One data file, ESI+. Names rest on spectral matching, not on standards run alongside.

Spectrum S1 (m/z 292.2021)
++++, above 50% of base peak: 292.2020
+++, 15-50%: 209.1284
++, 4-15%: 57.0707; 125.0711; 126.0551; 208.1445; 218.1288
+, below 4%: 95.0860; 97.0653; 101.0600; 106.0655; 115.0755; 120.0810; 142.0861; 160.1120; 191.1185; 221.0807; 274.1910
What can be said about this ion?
C16H26N3O2+; most likely C16H25N3O2 as [M+H]+. No structure assigned. Confidence 0.97. RT 1.9 min.
Assigned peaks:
m/z 57.0707 C4H9+
m/z 95.0860 C7H11+
m/z 97.0653 C6H9O+
m/z 101.0600 C5H9O2+
m/z 106.0655 C7H8N+
m/z 115.0755 C6H11O2+
m/z 120.0810 C8H10N+
m/z 125.0711 C6H9N2O+
m/z 126.0551 C6H8NO2+
m/z 160.1120 C11H14N+
m/z 191.1185 C11H15N2O+
m/z 208.1445 C11H18N3O+
m/z 209.1284 C11H17N2O2+
m/z 218.1288 C12H16N3O+
m/z 292.2020 C16H26N3O2+ (precursor)

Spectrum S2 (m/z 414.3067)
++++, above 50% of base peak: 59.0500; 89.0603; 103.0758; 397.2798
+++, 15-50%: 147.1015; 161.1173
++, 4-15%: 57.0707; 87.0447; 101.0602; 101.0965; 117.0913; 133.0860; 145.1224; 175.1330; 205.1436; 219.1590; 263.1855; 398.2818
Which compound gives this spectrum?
C19H44NO8+; most likely C19H40O8 as [M+NH4]+. No structure assigned. Confidence 0.94. RT 1.9 min.
Structure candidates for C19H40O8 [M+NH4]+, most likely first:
CC(CO)OCC(C)OCC(C)OCC(C)OCC(C)OCCOCCO (in silico), p=0.08
CC(O)COC(C)COC(C)COC(C)COC(C)COCCOCCO (in silico), p=0.03
none of these, p=0.89
Assigned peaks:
m/z 57.0707 C4H9+
m/z 59.0500 C3H7O+
m/z 87.0447 C4H7O2+
m/z 89.0603 C4H9O2+
m/z 101.0602 C5H9O2+
m/z 101.0965 C6H13O+
m/z 103.0758 C5H11O2+
m/z 117.0913 C6H13O2+
m/z 133.0860 C6H13O3+
m/z 145.1224 C8H17O2+
m/z 147.1015 C7H15O3+
m/z 161.1173 C8H17O3+
m/z 175.1330 C9H19O3+
m/z 205.1436 C10H21O4+
m/z 219.1590 C11H23O4+

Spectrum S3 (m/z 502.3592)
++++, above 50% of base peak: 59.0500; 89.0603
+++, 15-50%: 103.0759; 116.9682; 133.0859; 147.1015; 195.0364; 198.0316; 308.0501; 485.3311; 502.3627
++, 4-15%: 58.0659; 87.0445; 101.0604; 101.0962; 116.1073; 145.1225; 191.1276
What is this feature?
C23H52NO10+; most likely C23H48O10 as [M+NH4]+. No structure assigned. Confidence 0.93. RT 1.9 min.
Structure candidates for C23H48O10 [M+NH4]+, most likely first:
CCCCOCCOCCOCCOCCOCCOCCOCCOCCOCCOC, p=0.20
none of these, p=0.80
Assigned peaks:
m/z 59.0500 C3H7O+
m/z 87.0445 C4H7O2+
m/z 89.0603 C4H9O2+
m/z 101.0604 C5H9O2+
m/z 101.0962 C6H13O+
m/z 103.0759 C5H11O2+
m/z 133.0859 C6H13O3+
m/z 145.1225 C8H17O2+
m/z 147.1015 C7H15O3+
m/z 191.1276 C9H19O4+
m/z 502.3627 C23H52NO10+ (precursor)

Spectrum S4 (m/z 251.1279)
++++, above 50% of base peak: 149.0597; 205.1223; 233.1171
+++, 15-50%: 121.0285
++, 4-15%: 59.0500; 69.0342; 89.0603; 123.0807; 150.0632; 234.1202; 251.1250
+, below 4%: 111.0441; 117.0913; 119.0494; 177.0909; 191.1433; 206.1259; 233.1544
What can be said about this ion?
C14H19O4+; most likely C14H18O4 as [M+H]+. No structure assigned. Confidence 0.98. RT 1.9 min.
Structure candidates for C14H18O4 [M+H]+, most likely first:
5-(4-ethoxyphenyl)-3-methyl-5-oxopentanoic acid, CCOc1ccc(C(=O)CC(C)CC(=O)O)cc1, p=0.22
6-(4-ethoxyphenyl)-6-oxohexanoic acid, CCOc1ccc(C(=O)CCCCC(=O)O)cc1, p=0.17
none of these, p=0.61
Assigned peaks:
m/z 59.0500 C3H7O+
m/z 69.0342 C4H5O+
m/z 121.0285 C7H5O2+
m/z 123.0807 C8H11O+
m/z 149.0597 C9H9O2+
m/z 205.1223 C13H17O2+

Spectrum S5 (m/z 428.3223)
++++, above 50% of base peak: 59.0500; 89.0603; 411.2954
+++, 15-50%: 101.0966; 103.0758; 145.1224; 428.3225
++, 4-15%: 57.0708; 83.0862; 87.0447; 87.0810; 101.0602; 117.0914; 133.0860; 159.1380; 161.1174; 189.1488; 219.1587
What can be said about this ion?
C20H46NO8+; most likely C20H42O8 as [M+NH4]+. No structure assigned. Confidence 0.92. RT 1.9 min.
Assigned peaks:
m/z 57.0708 C4H9+
m/z 59.0500 C3H7O+
m/z 83.0862 C6H11+
m/z 87.0447 C4H7O2+
m/z 87.0810 C5H11O+
m/z 89.0603 C4H9O2+
m/z 101.0602 C5H9O2+
m/z 101.0966 C6H13O+
m/z 103.0758 C5H11O2+
m/z 117.0914 C6H13O2+
m/z 133.0860 C6H13O3+
m/z 145.1224 C8H17O2+
m/z 159.1380 C9H19O2+
m/z 161.1174 C8H17O3+
m/z 189.1488 C10H21O3+
m/z 428.3225 C20H46NO8+ (precursor)

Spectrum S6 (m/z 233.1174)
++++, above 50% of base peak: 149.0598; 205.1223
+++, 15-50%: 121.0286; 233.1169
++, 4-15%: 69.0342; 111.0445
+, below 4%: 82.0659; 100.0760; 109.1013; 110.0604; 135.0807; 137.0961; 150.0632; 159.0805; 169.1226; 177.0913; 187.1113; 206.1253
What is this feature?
The ion is C14H17O3+. Confidence 1.00. RT 1.9 min.
Assigned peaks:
m/z 69.0342 C4H5O+
m/z 111.0445 C6H7O2+
m/z 121.0286 C7H5O2+
m/z 149.0598 C9H9O2+
m/z 205.1223 C13H17O2+
m/z 233.1169 C14H17O3+ (precursor)

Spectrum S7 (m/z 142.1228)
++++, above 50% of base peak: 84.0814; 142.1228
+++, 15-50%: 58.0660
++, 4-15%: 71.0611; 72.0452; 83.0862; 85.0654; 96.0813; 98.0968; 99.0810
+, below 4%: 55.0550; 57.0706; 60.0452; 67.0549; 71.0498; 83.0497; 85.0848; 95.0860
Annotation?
The ion is C8H16NO+. Confidence 0.99. RT 1.9 min.
Assigned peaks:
m/z 58.0660 C3H8N+
m/z 72.0452 C3H6NO+
m/z 83.0862 C6H11+
m/z 84.0814 C5H10N+
m/z 85.0654 C5H9O+
m/z 96.0813 C6H10N+
m/z 98.0968 C6H12N+
m/z 99.0810 C6H11O+
m/z 142.1228 C8H16NO+ (precursor)

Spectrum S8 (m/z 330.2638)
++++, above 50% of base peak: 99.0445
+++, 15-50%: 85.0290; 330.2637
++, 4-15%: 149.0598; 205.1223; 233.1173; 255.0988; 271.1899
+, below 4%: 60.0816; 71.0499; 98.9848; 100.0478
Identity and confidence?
The ion is C18H36NO4+. Likely class: Fatty Acyls. Confidence 1.00. RT 2.0 min.
Assigned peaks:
m/z 85.0290 C4H5O2+
m/z 99.0445 C5H7O2+
m/z 149.0598 C9H9O2+
m/z 330.2637 C18H36NO4+ (precursor)

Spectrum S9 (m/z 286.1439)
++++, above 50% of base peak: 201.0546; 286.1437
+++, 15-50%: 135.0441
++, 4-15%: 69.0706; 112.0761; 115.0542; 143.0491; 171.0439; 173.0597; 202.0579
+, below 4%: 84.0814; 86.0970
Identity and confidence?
Level 2: Piperine | C17H19NO3 | [M+H]+ | O=C(C=CC=Cc1ccc2c(c1)OCO2)N1CCCCC1. RT 2.1 min.
Assigned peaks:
m/z 69.0706 C5H9+
m/z 84.0814 C5H10N+ tetrahydropyridinium (piperidine type)
m/z 86.0970 C5H12N+ (piece *N1CCCCC1)
m/z 112.0761 C6H10NO+ (piece *C(=O)N1CCCCC1)
m/z 115.0542 C9H7+
m/z 135.0441 C8H7O2+
m/z 143.0491 C10H7O+
m/z 171.0439 C11H7O2+
m/z 173.0597 C11H9O2+ (piece *C=CC=Cc1ccc2c(c1)OCO2)
m/z 201.0546 C12H9O3+ (piece *C(=O)C=CC=Cc1ccc2c(c1)OCO2)
m/z 286.1437 C17H20NO3+ (precursor)

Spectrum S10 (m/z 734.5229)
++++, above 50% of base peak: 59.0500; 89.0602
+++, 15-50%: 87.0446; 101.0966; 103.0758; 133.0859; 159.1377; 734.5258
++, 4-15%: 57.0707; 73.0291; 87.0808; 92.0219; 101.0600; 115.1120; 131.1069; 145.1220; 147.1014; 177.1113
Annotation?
C35H76NO14+; most likely C35H72O14 as [M+NH4]+. No structure assigned. Confidence 0.90. RT 2.1 min.
Assigned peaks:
m/z 57.0707 C4H9+
m/z 59.0500 C3H7O+
m/z 73.0291 C3H5O2+
m/z 87.0446 C4H7O2+
m/z 87.0808 C5H11O+
m/z 89.0602 C4H9O2+
m/z 101.0600 C5H9O2+
m/z 101.0966 C6H13O+
m/z 103.0758 C5H11O2+
m/z 115.1120 C7H15O+
m/z 131.1069 C7H15O2+
m/z 133.0859 C6H13O3+
m/z 145.1220 C8H17O2+
m/z 147.1014 C7H15O3+
m/z 159.1377 C9H19O2+
m/z 734.5258 C35H76NO14+ (precursor)

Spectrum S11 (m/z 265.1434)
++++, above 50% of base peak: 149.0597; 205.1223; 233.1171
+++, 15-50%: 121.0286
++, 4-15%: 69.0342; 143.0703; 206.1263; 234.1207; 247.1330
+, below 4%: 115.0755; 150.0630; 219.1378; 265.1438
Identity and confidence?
C15H21O4+; most likely C15H20O4 as [M+H]+. No structure assigned. Confidence 1.00. RT 2.1 min.
Structure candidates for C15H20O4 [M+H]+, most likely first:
methyl 6-(4-ethoxyphenyl)-6-oxohexanoate, CCOc1ccc(C(=O)CCCCC(=O)OC)cc1, p=0.44
none of these, p=0.56
Assigned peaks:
m/z 69.0342 C4H5O+
m/z 121.0286 C7H5O2+
m/z 143.0703 C7H11O3+
m/z 149.0597 C9H9O2+
m/z 205.1223 C13H17O2+
m/z 247.1330 C15H19O3+
m/z 265.1438 C15H21O4+ (precursor)

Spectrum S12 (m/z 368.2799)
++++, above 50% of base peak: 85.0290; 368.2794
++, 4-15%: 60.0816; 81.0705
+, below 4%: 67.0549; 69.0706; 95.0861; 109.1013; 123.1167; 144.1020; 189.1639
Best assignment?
The ion is C21H38NO4+. Confidence 1.00. RT 2.1 min.
Assigned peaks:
m/z 60.0816 C3H10N+
m/z 81.0705 C6H9+
m/z 85.0290 C4H5O2+
m/z 368.2794 C21H38NO4+ (precursor)

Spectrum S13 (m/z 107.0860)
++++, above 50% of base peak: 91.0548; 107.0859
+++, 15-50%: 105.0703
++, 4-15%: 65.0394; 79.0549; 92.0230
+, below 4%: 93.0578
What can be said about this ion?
The ion is C8H11+. Confidence 1.00. RT 2.2 min.
Structure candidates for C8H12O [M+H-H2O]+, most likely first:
2,5-dimethylcyclohexa-2,4-dien-1-ol, CC1=CC=C(C)C(O)C1, p=0.07
1,5-dimethylcyclohexa-2,4-dien-1-ol, CC1=CC=CC(C)(O)C1, p=0.06
1,4-dimethylcyclohexa-2,4-dien-1-ol, CC1=CCC(C)(O)C=C1, p=0.05
none of these, p=0.82
Assigned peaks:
m/z 65.0394 C5H5+
m/z 79.0549 C6H7+
m/z 91.0548 C7H7+
m/z 107.0859 C8H11+ (precursor)

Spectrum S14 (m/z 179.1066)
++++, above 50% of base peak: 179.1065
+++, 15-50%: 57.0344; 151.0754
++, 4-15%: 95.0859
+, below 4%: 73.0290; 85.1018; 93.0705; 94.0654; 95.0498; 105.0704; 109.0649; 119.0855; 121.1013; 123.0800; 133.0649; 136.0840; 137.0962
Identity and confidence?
C11H15O2+; most likely C11H14O2 as [M+H]+. No structure assigned. Confidence 0.97. RT 2.3 min.
Structure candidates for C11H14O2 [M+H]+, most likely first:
1-(4-ethoxyphenyl)propan-1-one, CCOc1ccc(C(=O)CC)cc1, p=0.06
5-phenylvaleric acid, O=C(O)CCCCc1ccccc1, p=0.04
none of these, p=0.90
Assigned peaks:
m/z 57.0344 C3H5O+
m/z 73.0290 C3H5O2+
m/z 93.0705 C7H9+
m/z 95.0498 C6H7O+
m/z 95.0859 C7H11+
m/z 105.0704 C8H9+
m/z 109.0649 C7H9O+
m/z 119.0855 C9H11+
m/z 121.1013 C9H13+
m/z 123.0800 C8H11O+
m/z 133.0649 C9H9O+
m/z 137.0962 C9H13O+
m/z 151.0754 C9H11O2+
m/z 179.1065 C11H15O2+ (precursor)

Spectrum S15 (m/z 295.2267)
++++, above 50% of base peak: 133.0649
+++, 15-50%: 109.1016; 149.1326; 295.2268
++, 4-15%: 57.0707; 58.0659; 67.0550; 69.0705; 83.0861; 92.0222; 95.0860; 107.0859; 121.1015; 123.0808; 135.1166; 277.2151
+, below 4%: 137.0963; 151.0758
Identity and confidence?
The ion is C18H31O3+. Confidence 1.00. RT 2.3 min.
Assigned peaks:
m/z 57.0707 C4H9+
m/z 67.0550 C5H7+
m/z 69.0705 C5H9+
m/z 83.0861 C6H11+
m/z 95.0860 C7H11+
m/z 107.0859 C8H11+
m/z 109.1016 C8H13+
m/z 121.1015 C9H13+
m/z 123.0808 C8H11O+
m/z 133.0649 C9H9O+
m/z 135.1166 C10H15+
m/z 149.1326 C11H17+
m/z 295.2268 C18H31O3+ (precursor)

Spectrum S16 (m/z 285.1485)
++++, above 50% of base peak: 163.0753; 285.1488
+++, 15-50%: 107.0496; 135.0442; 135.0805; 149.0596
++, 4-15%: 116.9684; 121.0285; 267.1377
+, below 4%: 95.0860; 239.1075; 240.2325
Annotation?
C18H21O3+; most likely C18H20O3 as [M+H]+. No structure assigned. Confidence 0.99. RT 2.4 min.
Structure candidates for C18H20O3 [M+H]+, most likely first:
1,2-bis(4-ethoxyphenyl)ethanone, CCOc1ccc(CC(=O)c2ccc(OCC)cc2)cc1, p=0.16
2,2-bis(4-ethoxyphenyl)acetaldehyde, CCOc1ccc(C(C=O)c2ccc(OCC)cc2)cc1, p=0.09
none of these, p=0.75
Assigned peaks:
m/z 107.0496 C7H7O+
m/z 121.0285 C7H5O2+
m/z 135.0442 C8H7O2+
m/z 135.0805 C9H11O+
m/z 149.0596 C9H9O2+
m/z 163.0753 C10H11O2+
m/z 285.1488 C18H21O3+ (precursor)

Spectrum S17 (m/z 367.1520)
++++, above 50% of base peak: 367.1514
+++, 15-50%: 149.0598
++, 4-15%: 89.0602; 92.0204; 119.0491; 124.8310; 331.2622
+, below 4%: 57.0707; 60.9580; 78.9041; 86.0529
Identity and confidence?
The ion is C20H24NaO5+. This ion alone may not settle the call. Confidence 0.92. RT 2.5 min.
Assigned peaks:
m/z 57.0707 C4H9+
m/z 119.0491 C8H7O+
m/z 149.0598 C9H9O2+
m/z 367.1514 C20H24NaO5+ (precursor)

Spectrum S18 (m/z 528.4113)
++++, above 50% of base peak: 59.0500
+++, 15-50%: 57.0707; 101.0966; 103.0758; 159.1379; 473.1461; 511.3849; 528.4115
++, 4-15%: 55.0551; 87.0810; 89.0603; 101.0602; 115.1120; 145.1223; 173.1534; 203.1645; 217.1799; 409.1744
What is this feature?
C26H58NO9+; most likely C26H54O9 as [M+NH4]+. No structure assigned. Confidence 0.91. RT 2.5 min.
Assigned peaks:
m/z 55.0551 C4H7+
m/z 57.0707 C4H9+
m/z 59.0500 C3H7O+
m/z 87.0810 C5H11O+
m/z 89.0603 C4H9O2+
m/z 101.0602 C5H9O2+
m/z 101.0966 C6H13O+
m/z 103.0758 C5H11O2+
m/z 115.1120 C7H15O+
m/z 145.1223 C8H17O2+
m/z 159.1379 C9H19O2+
m/z 173.1534 C10H21O2+
m/z 203.1645 C11H23O3+
m/z 217.1799 C12H25O3+
m/z 511.3849 C26H55O9+
m/z 528.4115 C26H58NO9+ (precursor)

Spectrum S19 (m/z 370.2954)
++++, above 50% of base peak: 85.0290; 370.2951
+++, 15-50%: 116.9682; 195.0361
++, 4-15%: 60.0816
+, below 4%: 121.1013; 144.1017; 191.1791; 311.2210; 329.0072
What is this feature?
The ion is C21H40NO4+. Confidence 1.00. RT 2.5 min.
Assigned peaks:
m/z 60.0816 C3H10N+
m/z 85.0290 C4H5O2+
m/z 370.2951 C21H40NO4+ (precursor)

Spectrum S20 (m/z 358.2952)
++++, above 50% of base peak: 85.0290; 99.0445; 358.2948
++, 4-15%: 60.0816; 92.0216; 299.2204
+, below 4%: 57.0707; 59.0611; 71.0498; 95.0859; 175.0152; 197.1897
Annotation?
The ion is C20H40NO4+. Likely class: Fatty Acyls. Confidence 1.00. RT 2.5 min.
Assigned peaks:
m/z 60.0816 C3H10N+
m/z 85.0290 C4H5O2+
m/z 99.0445 C5H7O2+
m/z 358.2948 C20H40NO4+ (precursor)

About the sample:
Sample origin: Homo sapiens
MS platform: Q-Exactive MS
Study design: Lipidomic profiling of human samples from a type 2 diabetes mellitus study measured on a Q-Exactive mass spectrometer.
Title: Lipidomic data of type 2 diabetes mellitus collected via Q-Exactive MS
Tags: metabolomics
Accession: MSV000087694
